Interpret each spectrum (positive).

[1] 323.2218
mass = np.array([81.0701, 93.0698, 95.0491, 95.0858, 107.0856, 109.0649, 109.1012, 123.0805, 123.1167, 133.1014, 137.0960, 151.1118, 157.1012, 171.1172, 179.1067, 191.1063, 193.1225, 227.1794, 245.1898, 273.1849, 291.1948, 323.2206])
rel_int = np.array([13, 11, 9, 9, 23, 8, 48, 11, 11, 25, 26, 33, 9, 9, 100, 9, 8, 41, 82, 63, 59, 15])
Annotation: Composition C19H31O4+; not identified further. RT 9.9 min.
Peak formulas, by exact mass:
- 323.2206 = C19H31O4+ precursor
- 291.1948 = C18H27O3+ loss of CH4O
- 273.1849 = C18H25O2+ loss of CH6O2
- 245.1898 = C17H25O+ loss of C2H6O3
- 227.1794 = C17H23+ loss of C2H8O4
- 193.1225 = C12H17O2+
- 191.1063 = C12H15O2+
- 179.1067 = C11H15O2+
- 171.1172 = C13H15+
- 157.1012 = C12H13+
- 151.1118 = C10H15O+
- 137.0960 = C9H13O+
- 133.1014 = C10H13+
- 123.1167 = C9H15+
- 123.0805 = C8H11O+
- 109.1012 = C8H13+
- 109.0649 = C7H9O+
- 107.0856 = C8H11+
- 95.0858 = C7H11+
- 95.0491 = C6H7O+
- 93.0698 = C7H9+
- 81.0701 = C6H9+

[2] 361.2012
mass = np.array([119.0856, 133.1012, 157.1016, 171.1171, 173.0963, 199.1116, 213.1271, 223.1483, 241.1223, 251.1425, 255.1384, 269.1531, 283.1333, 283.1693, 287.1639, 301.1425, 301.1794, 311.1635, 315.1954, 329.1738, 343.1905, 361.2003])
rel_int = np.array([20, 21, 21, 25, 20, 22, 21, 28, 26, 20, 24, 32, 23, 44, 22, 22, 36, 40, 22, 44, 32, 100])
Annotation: Composition C21H29O5+; not identified further. RT 9.8 min.
Peak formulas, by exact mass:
- 361.2003 = C21H29O5+ precursor
- 343.1905 = C21H27O4+ loss of H2O
- 329.1738 = C20H25O4+ loss of CH4O
- 315.1954 = C20H27O3+ loss of CH2O2
- 311.1635 = C20H23O3+ loss of CH6O2
- 301.1794 = C19H25O3+ loss of C2H4O2
- 301.1425 = C18H21O4+ loss of C3H8O
- 287.1639 = C18H23O3+ loss of C3H6O2
- 283.1693 = C19H23O2+ loss of C2H6O3
- 283.1333 = C18H19O3+ loss of C3H10O2
- 269.1531 = C18H21O2+ loss of C3H8O3
- 255.1384 = C17H19O2+
- 251.1425 = C18H19O+
- 241.1223 = C16H17O2+
- 223.1483 = C17H19+
- 213.1271 = C15H17O+
- 199.1116 = C14H15O+
- 173.0963 = C12H13O+
- 171.1171 = C13H15+
- 157.1016 = C12H13+
- 133.1012 = C10H13+
- 119.0856 = C9H11+

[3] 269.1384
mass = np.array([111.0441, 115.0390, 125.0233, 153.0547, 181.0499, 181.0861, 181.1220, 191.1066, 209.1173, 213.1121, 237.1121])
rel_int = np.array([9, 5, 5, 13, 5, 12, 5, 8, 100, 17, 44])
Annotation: Composition C14H21O5+; not identified further. RT 10.1 min.
Peak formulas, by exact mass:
- 237.1121 = C13H17O4+ loss of CH4O
- 213.1121 = C11H17O4+ loss of C3H4O
- 209.1173 = C12H17O3+ loss of C2H4O2
- 191.1066 = C12H15O2+ loss of C2H6O3
- 181.1220 = C11H17O2+ loss of C3H4O3
- 181.0861 = C10H13O3+ loss of C4H8O2
- 181.0499 = C9H9O4+ loss of C5H12O
- 153.0547 = C8H9O3+
- 125.0233 = C6H5O3+
- 115.0390 = C5H7O3+
- 111.0441 = C6H7O2+

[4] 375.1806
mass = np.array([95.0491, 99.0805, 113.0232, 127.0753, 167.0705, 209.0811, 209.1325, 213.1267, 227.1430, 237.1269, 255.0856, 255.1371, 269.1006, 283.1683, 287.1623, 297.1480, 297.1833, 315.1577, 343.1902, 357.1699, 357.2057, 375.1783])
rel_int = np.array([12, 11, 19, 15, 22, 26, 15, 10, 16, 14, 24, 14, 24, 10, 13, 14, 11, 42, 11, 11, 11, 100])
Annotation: Composition C21H27O6+; not identified further. RT 9.7 min.
Peak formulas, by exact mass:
- 375.1783 = C21H27O6+ precursor
- 357.1699 = C21H25O5+ loss of H2O
- 315.1577 = C19H23O4+ loss of C2H4O2
- 297.1480 = C19H21O3+ loss of C2H6O3
- 283.1683 = C19H23O2+ loss of C2H4O4
- 255.1371 = C17H19O2+
- 255.0856 = C12H15O6+
- 237.1269 = C17H17O+
- 227.1430 = C16H19O+
- 213.1267 = C15H17O+
- 209.1325 = C16H17+
- 209.0811 = C11H13O4+
- 167.0705 = C9H11O3+
- 127.0753 = C7H11O2+
- 113.0232 = C5H5O3+
- 99.0805 = C6H11O+
- 95.0491 = C6H7O+

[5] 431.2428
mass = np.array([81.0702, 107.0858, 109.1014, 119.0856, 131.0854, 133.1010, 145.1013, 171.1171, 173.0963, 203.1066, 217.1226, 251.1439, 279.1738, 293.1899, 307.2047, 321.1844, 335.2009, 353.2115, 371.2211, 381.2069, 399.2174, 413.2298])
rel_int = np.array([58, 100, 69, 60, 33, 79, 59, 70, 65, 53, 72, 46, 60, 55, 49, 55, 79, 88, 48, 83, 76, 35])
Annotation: Composition C25H35O6+; not identified further. RT 10.0 min.
Peak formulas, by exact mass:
- 399.2174 = C24H31O5+ loss of CH4O
- 381.2069 = C24H29O4+ loss of CH6O2
- 371.2211 = C23H31O4+ loss of C2H4O2
- 353.2115 = C23H29O3+ loss of C2H6O3
- 335.2009 = C23H27O2+ loss of C2H8O4
- 321.1844 = C22H25O2+
- 307.2047 = C22H27O+
- 293.1899 = C21H25O+
- 279.1738 = C20H23O+
- 251.1439 = C18H19O+
- 217.1226 = C14H17O2+
- 203.1066 = C13H15O2+
- 173.0963 = C12H13O+
- 171.1171 = C13H15+
- 145.1013 = C11H13+
- 133.1010 = C10H13+
- 131.0854 = C10H11+
- 119.0856 = C9H11+
- 109.1014 = C8H13+
- 107.0858 = C8H11+
- 81.0702 = C6H9+

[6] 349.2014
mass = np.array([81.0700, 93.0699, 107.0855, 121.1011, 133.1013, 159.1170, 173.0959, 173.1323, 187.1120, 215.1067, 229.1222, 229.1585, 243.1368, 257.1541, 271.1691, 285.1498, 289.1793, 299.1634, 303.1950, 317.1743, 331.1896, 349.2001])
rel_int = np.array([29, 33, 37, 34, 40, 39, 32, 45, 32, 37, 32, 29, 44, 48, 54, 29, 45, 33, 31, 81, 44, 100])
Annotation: Composition C20H29O5+; not identified further. RT 9.8 min.
Peak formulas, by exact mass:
- 349.2001 = C20H29O5+ precursor
- 331.1896 = C20H27O4+ loss of H2O
- 317.1743 = C19H25O4+ loss of CH4O
- 303.1950 = C19H27O3+ loss of CH2O2
- 299.1634 = C19H23O3+ loss of CH6O2
- 289.1793 = C18H25O3+ loss of C2H4O2
- 285.1498 = C18H21O3+ loss of C2H8O2
- 271.1691 = C18H23O2+ loss of C2H6O3
- 257.1541 = C17H21O2+ loss of C3H8O3
- 229.1585 = C16H21O+
- 229.1222 = C15H17O2+
- 215.1067 = C14H15O2+
- 187.1120 = C13H15O+
- 173.1323 = C13H17+
- 173.0959 = C12H13O+
- 159.1170 = C12H15+
- 133.1013 = C10H13+
- 121.1011 = C9H13+
- 107.0855 = C8H11+
- 93.0699 = C7H9+
- 81.0700 = C6H9+

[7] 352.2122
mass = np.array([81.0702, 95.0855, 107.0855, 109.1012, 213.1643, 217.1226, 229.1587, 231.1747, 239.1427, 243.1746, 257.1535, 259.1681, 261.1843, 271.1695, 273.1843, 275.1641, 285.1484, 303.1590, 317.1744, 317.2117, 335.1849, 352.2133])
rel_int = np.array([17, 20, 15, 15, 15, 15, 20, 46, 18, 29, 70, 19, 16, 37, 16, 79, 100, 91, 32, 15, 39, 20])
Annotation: Likely formula C19H26O5 ([M+NH4]+, ion C19H30NO5+). RT 9.9 min.
Peak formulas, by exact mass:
- 352.2133 = C19H30NO5+ precursor
- 335.1849 = C19H27O5+ loss of NH3
- 317.1744 = C19H25O4+ loss of H2O + NH3
- 303.1590 = C18H23O4+ loss of CH7NO
- 285.1484 = C18H21O3+ loss of CH9NO2
- 275.1641 = C17H23O3+ loss of C2H7NO2
- 273.1843 = C18H25O2+ loss of CH5NO3
- 271.1695 = C18H23O2+ loss of CH7NO3
- 261.1843 = C17H25O2+ loss of C2H5NO3
- 257.1535 = C17H21O2+ loss of C2H9NO3
- 243.1746 = C17H23O+
- 239.1427 = C17H19O+
- 231.1747 = C16H23O+
- 229.1587 = C16H21O+
- 217.1226 = C14H17O2+
- 213.1643 = C16H21+
- 109.1012 = C8H13+
- 107.0855 = C8H11+
- 95.0855 = C7H11+
- 81.0702 = C6H9+

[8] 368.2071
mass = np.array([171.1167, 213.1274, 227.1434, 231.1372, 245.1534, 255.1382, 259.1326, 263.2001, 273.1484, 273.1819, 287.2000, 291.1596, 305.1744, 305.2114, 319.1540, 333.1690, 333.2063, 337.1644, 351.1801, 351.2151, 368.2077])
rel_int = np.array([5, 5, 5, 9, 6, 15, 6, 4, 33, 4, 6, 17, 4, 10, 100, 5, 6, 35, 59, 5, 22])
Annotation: Likely formula C19H26O6 ([M+NH4]+, ion C19H30NO6+). RT 9.7 min.
Peak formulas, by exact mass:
- 368.2077 = C19H30NO6+ precursor
- 351.1801 = C19H27O6+ loss of NH3
- 337.1644 = C18H25O6+ loss of CH5N
- 333.1690 = C19H25O5+ loss of H2O + NH3
- 319.1540 = C18H23O5+ loss of CH7NO
- 305.1744 = C18H25O4+ loss of CH5NO2
- 291.1596 = C17H23O4+ loss of C2H7NO2
- 273.1484 = C17H21O3+ loss of C2H9NO3
- 263.2001 = C17H27O2+
- 259.1326 = C16H19O3+
- 255.1382 = C17H19O2+
- 245.1534 = C16H21O2+
- 231.1372 = C15H19O2+
- 227.1434 = C16H19O+
- 171.1167 = C13H15+

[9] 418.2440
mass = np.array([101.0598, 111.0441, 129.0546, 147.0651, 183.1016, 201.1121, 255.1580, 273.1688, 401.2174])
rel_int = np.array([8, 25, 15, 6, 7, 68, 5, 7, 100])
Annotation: Composition C20H36NO8+; not identified further. RT 9.7 min.
Peak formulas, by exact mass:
- 401.2174 = C20H33O8+ loss of NH3
- 273.1688 = C14H25O5+
- 255.1580 = C14H23O4+
- 201.1121 = C10H17O4+
- 183.1016 = C10H15O3+
- 147.0651 = C6H11O4+
- 129.0546 = C6H9O3+
- 111.0441 = C6H7O2+
- 101.0598 = C5H9O2+

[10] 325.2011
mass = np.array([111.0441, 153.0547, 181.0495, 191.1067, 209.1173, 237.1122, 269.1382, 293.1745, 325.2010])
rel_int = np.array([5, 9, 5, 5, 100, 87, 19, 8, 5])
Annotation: Tentative composition C18H29O5+. RT 10.1 min.
Peak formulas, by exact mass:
- 325.2010 = C18H29O5+ precursor
- 293.1745 = C17H25O4+ loss of CH4O
- 269.1382 = C14H21O5+ loss of C4H8
- 237.1122 = C13H17O4+ loss of C5H12O
- 209.1173 = C12H17O3+
- 191.1067 = C12H15O2+
- 181.0495 = C9H9O4+
- 153.0547 = C8H9O3+
- 111.0441 = C6H7O2+

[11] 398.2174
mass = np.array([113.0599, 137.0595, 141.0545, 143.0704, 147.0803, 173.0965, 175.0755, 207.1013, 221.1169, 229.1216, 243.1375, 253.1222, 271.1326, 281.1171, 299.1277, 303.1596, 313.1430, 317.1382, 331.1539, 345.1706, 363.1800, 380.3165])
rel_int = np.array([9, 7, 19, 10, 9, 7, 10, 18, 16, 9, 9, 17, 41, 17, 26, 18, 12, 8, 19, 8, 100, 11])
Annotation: Likely formula C20H28O7 ([M+NH4]+, ion C20H32NO7+). RT 9.9 min.
Peak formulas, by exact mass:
- 363.1800 = C20H27O6+ loss of H2O + NH3
- 345.1706 = C20H25O5+ loss of 2 H2O + NH3
- 331.1539 = C19H23O5+ loss of CH9NO2
- 317.1382 = C18H21O5+ loss of C2H11NO2
- 313.1430 = C19H21O4+ loss of CH11NO3
- 303.1596 = C18H23O4+ loss of C2H9NO3
- 299.1277 = C18H19O4+ loss of C2H13NO3
- 281.1171 = C18H17O3+
- 271.1326 = C17H19O3+
- 253.1222 = C17H17O2+
- 221.1169 = C13H17O3+
- 207.1013 = C12H15O3+
- 175.0755 = C11H11O2+
- 173.0965 = C12H13O+
- 147.0803 = C10H11O+
- 143.0704 = C7H11O3+
- 141.0545 = C7H9O3+
- 137.0595 = C8H9O2+
- 113.0599 = C6H9O2+

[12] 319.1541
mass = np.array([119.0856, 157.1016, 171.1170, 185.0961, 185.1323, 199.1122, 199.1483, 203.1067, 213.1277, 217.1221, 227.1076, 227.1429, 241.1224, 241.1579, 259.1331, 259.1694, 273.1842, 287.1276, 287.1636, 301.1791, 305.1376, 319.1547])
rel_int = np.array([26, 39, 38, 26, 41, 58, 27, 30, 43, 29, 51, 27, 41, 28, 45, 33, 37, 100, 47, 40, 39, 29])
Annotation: Composition C18H23O5+; not identified further. RT 9.7 min.
Peak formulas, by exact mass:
- 319.1547 = C18H23O5+ precursor
- 305.1376 = C17H21O5+ loss of CH2
- 287.1276 = C17H19O4+ loss of CH4O
- 259.1331 = C16H19O3+ loss of C2H4O2
- 241.1579 = C17H21O+ loss of CH2O4
- 241.1224 = C16H17O2+ loss of C2H6O3
- 227.1429 = C16H19O+ loss of C2H4O4
- 227.1076 = C15H15O2+ loss of C3H8O3
- 217.1221 = C14H17O2+
- 213.1277 = C15H17O+
- 203.1067 = C13H15O2+
- 199.1483 = C15H19+
- 199.1122 = C14H15O+
- 185.1323 = C14H17+
- 185.0961 = C13H13O+
- 171.1170 = C13H15+
- 157.1016 = C12H13+
- 119.0856 = C9H11+

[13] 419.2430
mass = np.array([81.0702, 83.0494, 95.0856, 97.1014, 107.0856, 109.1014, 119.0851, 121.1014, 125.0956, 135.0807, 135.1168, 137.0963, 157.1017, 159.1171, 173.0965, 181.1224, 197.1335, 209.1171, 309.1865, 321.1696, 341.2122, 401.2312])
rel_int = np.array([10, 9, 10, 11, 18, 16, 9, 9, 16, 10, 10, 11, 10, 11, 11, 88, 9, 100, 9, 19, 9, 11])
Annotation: Composition C24H35O6+; not identified further. RT 10.0 min.
Peak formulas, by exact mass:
- 401.2312 = C24H33O5+ loss of H2O
- 341.2122 = C22H29O3+ loss of C2H6O3
- 321.1696 = C18H25O5+ loss of C6H10O
- 209.1171 = C12H17O3+
- 197.1335 = C15H17+
- 181.1224 = C11H17O2+
- 173.0965 = C12H13O+
- 159.1171 = C12H15+
- 157.1017 = C12H13+
- 137.0963 = C9H13O+
- 135.1168 = C10H15+
- 135.0807 = C9H11O+
- 125.0956 = C8H13O+
- 121.1014 = C9H13+
- 119.0851 = C9H11+
- 109.1014 = C8H13+
- 107.0856 = C8H11+
- 97.1014 = C7H13+
- 95.0856 = C7H11+
- 83.0494 = C5H7O+
- 81.0702 = C6H9+

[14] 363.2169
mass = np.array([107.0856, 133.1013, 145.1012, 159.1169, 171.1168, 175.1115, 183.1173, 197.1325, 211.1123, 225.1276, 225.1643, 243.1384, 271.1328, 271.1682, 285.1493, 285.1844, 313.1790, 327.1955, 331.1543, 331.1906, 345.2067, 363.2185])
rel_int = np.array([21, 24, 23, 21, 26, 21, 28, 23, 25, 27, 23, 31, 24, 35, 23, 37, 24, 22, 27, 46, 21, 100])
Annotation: Composition C21H31O5+; not identified further. RT 9.9 min.
Peak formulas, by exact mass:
- 363.2185 = C21H31O5+ precursor
- 345.2067 = C21H29O4+ loss of H2O
- 331.1906 = C20H27O4+ loss of CH4O
- 327.1955 = C21H27O3+ loss of 2 H2O
- 313.1790 = C20H25O3+ loss of CH6O2
- 285.1844 = C19H25O2+ loss of C2H6O3
- 285.1493 = C18H21O3+ loss of C3H10O2
- 271.1682 = C18H23O2+ loss of C3H8O3
- 243.1384 = C16H19O2+
- 225.1643 = C17H21+
- 197.1325 = C15H17+
- 183.1173 = C14H15+
- 175.1115 = C12H15O+
- 171.1168 = C13H15+
- 159.1169 = C12H15+
- 145.1012 = C11H13+
- 133.1013 = C10H13+
- 107.0856 = C8H11+

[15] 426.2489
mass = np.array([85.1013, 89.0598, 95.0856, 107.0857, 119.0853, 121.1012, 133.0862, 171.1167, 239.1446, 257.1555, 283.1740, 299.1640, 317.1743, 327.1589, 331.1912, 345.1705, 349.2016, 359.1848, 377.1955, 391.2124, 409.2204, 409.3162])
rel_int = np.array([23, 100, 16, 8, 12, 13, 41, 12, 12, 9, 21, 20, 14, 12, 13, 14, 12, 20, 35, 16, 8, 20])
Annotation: Likely formula C22H32O7 ([M+NH4]+, ion C22H36NO7+). RT 10.0 min.
Peak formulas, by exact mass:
- 409.2204 = C22H33O7+ loss of NH3
- 391.2124 = C22H31O6+ loss of H2O + NH3
- 377.1955 = C21H29O6+ loss of CH7NO
- 359.1848 = C21H27O5+ loss of CH9NO2
- 349.2016 = C20H29O5+ loss of C2H7NO2
- 345.1705 = C20H25O5+ loss of C2H11NO2
- 331.1912 = C20H27O4+ loss of C2H9NO3
- 327.1589 = C20H23O4+ loss of C2H13NO3
- 317.1743 = C19H25O4+
- 299.1640 = C19H23O3+
- 283.1740 = C12H27O7+
- 171.1167 = C13H15+
- 133.0862 = C6H13O3+
- 121.1012 = C9H13+
- 119.0853 = C9H11+
- 107.0857 = C8H11+
- 95.0856 = C7H11+
- 89.0598 = C4H9O2+
- 85.1013 = C6H13+

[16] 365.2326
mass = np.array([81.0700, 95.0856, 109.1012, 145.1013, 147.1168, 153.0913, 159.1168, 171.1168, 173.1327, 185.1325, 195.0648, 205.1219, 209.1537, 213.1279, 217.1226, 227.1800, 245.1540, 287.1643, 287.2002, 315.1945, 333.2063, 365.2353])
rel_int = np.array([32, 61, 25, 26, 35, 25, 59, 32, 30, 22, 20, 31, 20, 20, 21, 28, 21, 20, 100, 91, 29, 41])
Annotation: Composition C21H33O5+; not identified further. RT 9.8 min.
Peak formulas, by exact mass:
- 365.2353 = C21H33O5+ precursor
- 333.2063 = C20H29O4+ loss of CH4O
- 315.1945 = C20H27O3+ loss of CH6O2
- 287.2002 = C19H27O2+ loss of C2H6O3
- 287.1643 = C18H23O3+ loss of C3H10O2
- 245.1540 = C16H21O2+
- 227.1800 = C17H23+
- 217.1226 = C14H17O2+
- 209.1537 = C13H21O2+
- 205.1219 = C13H17O2+
- 195.0648 = C10H11O4+
- 185.1325 = C14H17+
- 173.1327 = C13H17+
- 171.1168 = C13H15+
- 159.1168 = C12H15+
- 153.0913 = C9H13O2+
- 147.1168 = C11H15+
- 145.1013 = C11H13+
- 109.1012 = C8H13+
- 95.0856 = C7H11+
- 81.0700 = C6H9+

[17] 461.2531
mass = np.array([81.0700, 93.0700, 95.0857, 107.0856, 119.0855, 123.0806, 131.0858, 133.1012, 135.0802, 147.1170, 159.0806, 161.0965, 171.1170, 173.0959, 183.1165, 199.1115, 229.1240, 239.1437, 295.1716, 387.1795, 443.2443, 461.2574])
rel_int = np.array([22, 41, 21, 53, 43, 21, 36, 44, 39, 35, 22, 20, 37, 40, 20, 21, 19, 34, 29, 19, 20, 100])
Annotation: Composition C26H37O7+; not identified further. RT 9.8 min.
Peak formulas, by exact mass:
- 461.2574 = C26H37O7+ precursor
- 443.2443 = C26H35O6+ loss of H2O
- 387.1795 = C22H27O6+ loss of C4H10O
- 239.1437 = C17H19O+
- 199.1115 = C14H15O+
- 183.1165 = C14H15+
- 173.0959 = C12H13O+
- 171.1170 = C13H15+
- 161.0965 = C11H13O+
- 159.0806 = C11H11O+
- 147.1170 = C11H15+
- 135.0802 = C9H11O+
- 133.1012 = C10H13+
- 131.0858 = C10H11+
- 123.0806 = C8H11O+
- 119.0855 = C9H11+
- 107.0856 = C8H11+
- 95.0857 = C7H11+
- 93.0700 = C7H9+
- 81.0700 = C6H9+

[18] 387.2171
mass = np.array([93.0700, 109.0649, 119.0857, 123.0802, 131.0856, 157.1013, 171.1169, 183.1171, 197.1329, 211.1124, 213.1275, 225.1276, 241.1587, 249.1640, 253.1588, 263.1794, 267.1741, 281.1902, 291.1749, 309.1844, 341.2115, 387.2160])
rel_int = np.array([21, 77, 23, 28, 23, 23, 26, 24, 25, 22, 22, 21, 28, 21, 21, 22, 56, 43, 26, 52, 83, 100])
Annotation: Composition C23H31O5+; not identified further. RT 10.0 min.
Peak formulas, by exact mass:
- 387.2160 = C23H31O5+ precursor
- 341.2115 = C22H29O3+ loss of CH2O2
- 309.1844 = C21H25O2+ loss of C2H6O3
- 291.1749 = C21H23O+ loss of C2H8O4
- 281.1902 = C20H25O+
- 267.1741 = C19H23O+
- 263.1794 = C20H23+
- 253.1588 = C18H21O+
- 249.1640 = C19H21+
- 241.1587 = C17H21O+
- 225.1276 = C16H17O+
- 213.1275 = C15H17O+
- 211.1124 = C15H15O+
- 197.1329 = C15H17+
- 183.1171 = C14H15+
- 171.1169 = C13H15+
- 157.1013 = C12H13+
- 131.0856 = C10H11+
- 123.0802 = C8H11O+
- 119.0857 = C9H11+
- 109.0649 = C7H9O+
- 93.0700 = C7H9+

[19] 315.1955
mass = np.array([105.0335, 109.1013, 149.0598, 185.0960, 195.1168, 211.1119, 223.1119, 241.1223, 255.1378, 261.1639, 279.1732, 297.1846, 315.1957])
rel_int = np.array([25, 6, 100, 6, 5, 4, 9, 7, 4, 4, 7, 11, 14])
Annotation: Composition C20H27O3+; not identified further. RT 9.9 min.
Peak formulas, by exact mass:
- 315.1957 = C20H27O3+ precursor
- 297.1846 = C20H25O2+ loss of H2O
- 279.1732 = C20H23O+ loss of 2 H2O
- 261.1639 = C20H21+ loss of 3 H2O
- 255.1378 = C17H19O2+ loss of C3H8O
- 241.1223 = C16H17O2+ loss of C4H10O
- 211.1119 = C15H15O+
- 195.1168 = C15H15+
- 185.0960 = C13H13O+
- 149.0598 = C9H9O2+
- 109.1013 = C8H13+
- 105.0335 = C7H5O+

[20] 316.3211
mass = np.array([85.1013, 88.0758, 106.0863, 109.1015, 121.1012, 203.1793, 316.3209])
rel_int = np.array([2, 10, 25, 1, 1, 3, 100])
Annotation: Composition C19H42NO2+; not identified further. RT 9.8 min.
Peak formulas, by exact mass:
- 316.3209 = C19H42NO2+ precursor
- 121.1012 = C9H13+
- 109.1015 = C8H13+
- 85.1013 = C6H13+

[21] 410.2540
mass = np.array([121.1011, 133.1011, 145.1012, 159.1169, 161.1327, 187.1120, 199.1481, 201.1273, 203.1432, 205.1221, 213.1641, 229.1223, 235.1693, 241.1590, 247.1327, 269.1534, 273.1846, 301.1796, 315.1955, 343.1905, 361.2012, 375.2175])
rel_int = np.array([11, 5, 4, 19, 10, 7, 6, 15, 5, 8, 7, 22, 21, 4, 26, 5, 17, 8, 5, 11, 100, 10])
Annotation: Likely formula C22H32O6 ([M+NH4]+, ion C22H36NO6+). RT 10.0 min.
Peak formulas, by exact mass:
- 375.2175 = C22H31O5+ loss of H2O + NH3
- 361.2012 = C21H29O5+ loss of CH7NO
- 343.1905 = C21H27O4+ loss of CH9NO2
- 315.1955 = C20H27O3+ loss of C2H9NO3
- 301.1796 = C19H25O3+
- 273.1846 = C18H25O2+
- 247.1327 = C15H19O3+
- 235.1693 = C15H23O2+
- 213.1641 = C16H21+
- 205.1221 = C13H17O2+
- 203.1432 = C14H19O+
- 201.1273 = C14H17O+
- 199.1481 = C15H19+
- 187.1120 = C13H15O+
- 161.1327 = C12H17+
- 159.1169 = C12H15+
- 145.1012 = C11H13+
- 133.1011 = C10H13+
- 121.1011 = C9H13+

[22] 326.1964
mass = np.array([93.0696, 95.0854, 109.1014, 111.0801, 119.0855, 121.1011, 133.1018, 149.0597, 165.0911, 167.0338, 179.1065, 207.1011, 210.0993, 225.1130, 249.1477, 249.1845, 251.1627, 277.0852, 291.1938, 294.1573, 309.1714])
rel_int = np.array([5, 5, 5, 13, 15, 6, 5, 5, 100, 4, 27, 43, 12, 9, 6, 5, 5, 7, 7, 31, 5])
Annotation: Composition C17H28NO5+; not identified further. RT 9.8 min.
Peak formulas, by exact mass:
- 249.1845 = C16H25O2+ loss of CH3NO3
- 249.1477 = C15H21O3+ loss of C2H7NO2
- 225.1130 = C12H17O4+
- 207.1011 = C12H15O3+
- 179.1065 = C11H15O2+
- 167.0338 = C8H7O4+
- 165.0911 = C10H13O2+
- 149.0597 = C9H9O2+
- 133.1018 = C10H13+
- 121.1011 = C9H13+
- 119.0855 = C9H11+
- 111.0801 = C7H11O+
- 109.1014 = C8H13+
- 95.0854 = C7H11+
- 93.0696 = C7H9+

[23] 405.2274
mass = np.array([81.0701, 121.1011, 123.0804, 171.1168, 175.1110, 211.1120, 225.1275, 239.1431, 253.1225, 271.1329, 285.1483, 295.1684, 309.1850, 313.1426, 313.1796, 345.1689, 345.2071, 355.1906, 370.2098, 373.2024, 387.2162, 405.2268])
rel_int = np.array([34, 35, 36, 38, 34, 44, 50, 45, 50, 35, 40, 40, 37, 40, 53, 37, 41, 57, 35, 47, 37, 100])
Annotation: Composition C23H33O6+; not identified further. RT 9.8 min.
Peak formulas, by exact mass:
- 405.2268 = C23H33O6+ precursor
- 387.2162 = C23H31O5+ loss of H2O
- 373.2024 = C22H29O5+ loss of CH4O
- 355.1906 = C22H27O4+ loss of CH6O2
- 345.2071 = C21H29O4+ loss of C2H4O2
- 345.1689 = C20H25O5+ loss of C3H8O
- 313.1796 = C20H25O3+ loss of C3H8O3
- 309.1850 = C21H25O2+ loss of C2H8O4
- 295.1684 = C20H23O2+
- 285.1483 = C18H21O3+
- 271.1329 = C17H19O3+
- 239.1431 = C17H19O+
- 225.1275 = C16H17O+
- 211.1120 = C15H15O+
- 175.1110 = C12H15O+
- 171.1168 = C13H15+
- 123.0804 = C8H11O+
- 121.1011 = C9H13+
- 81.0701 = C6H9+

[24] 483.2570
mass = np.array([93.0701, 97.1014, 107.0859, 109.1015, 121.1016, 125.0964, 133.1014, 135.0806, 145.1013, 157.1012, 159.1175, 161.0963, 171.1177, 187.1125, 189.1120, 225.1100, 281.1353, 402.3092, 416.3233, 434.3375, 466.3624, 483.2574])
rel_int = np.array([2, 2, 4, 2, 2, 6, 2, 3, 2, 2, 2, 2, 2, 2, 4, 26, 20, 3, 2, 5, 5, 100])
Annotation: Likely formula C23H40O9 ([M+Na]+, ion C23H40NaO9+). RT 10.0 min.
Peak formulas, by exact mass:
- 483.2574 = C23H40NaO9+ precursor
- 281.1353 = C13H22NaO5+
- 225.1100 = C10H18NaO4+
- 189.1120 = C9H17O4+
- 187.1125 = C13H15O+
- 171.1177 = C13H15+
- 161.0963 = C11H13O+
- 159.1175 = C12H15+
- 157.1012 = C12H13+
- 145.1013 = C11H13+
- 135.0806 = C9H11O+
- 133.1014 = C10H13+
- 125.0964 = C8H13O+
- 121.1016 = C9H13+
- 109.1015 = C8H13+
- 107.0859 = C8H11+
- 97.1014 = C7H13+
- 93.0701 = C7H9+

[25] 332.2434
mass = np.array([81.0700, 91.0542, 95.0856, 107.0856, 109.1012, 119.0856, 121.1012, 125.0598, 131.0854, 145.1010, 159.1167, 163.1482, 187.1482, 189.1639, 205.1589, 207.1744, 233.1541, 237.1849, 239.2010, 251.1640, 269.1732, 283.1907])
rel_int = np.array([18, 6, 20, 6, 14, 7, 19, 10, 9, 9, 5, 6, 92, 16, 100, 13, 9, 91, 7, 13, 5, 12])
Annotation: Likely formula C17H30O5 ([M+NH4]+, ion C17H34NO5+). RT 10.0 min.
Peak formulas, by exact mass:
- 283.1907 = C16H27O4+ loss of CH7NO
- 251.1640 = C15H23O3+ loss of C2H11NO2
- 239.2010 = C15H27O2+ loss of C2H7NO3
- 237.1849 = C15H25O2+ loss of C2H9NO3
- 233.1541 = C15H21O2+ loss of C2H13NO3
- 207.1744 = C14H23O+
- 205.1589 = C14H21O+
- 189.1639 = C14H21+
- 187.1482 = C14H19+
- 163.1482 = C12H19+
- 159.1167 = C12H15+
- 145.1010 = C11H13+
- 131.0854 = C10H11+
- 125.0598 = C7H9O2+
- 121.1012 = C9H13+
- 119.0856 = C9H11+
- 109.1012 = C8H13+
- 107.0856 = C8H11+
- 95.0856 = C7H11+
- 91.0542 = C7H7+
- 81.0700 = C6H9+

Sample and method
Source given for the study: environmental samples
MS platform: Q Exactive
Preparation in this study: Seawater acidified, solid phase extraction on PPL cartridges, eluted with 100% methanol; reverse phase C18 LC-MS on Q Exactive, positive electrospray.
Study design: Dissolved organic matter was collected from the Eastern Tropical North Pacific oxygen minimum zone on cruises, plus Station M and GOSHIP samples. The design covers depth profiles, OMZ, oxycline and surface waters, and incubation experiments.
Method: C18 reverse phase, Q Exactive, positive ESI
Extract: solid phase extraction (PPL), methanol
Material: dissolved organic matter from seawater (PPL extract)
Title: Lab ETNP 2017 and 2018
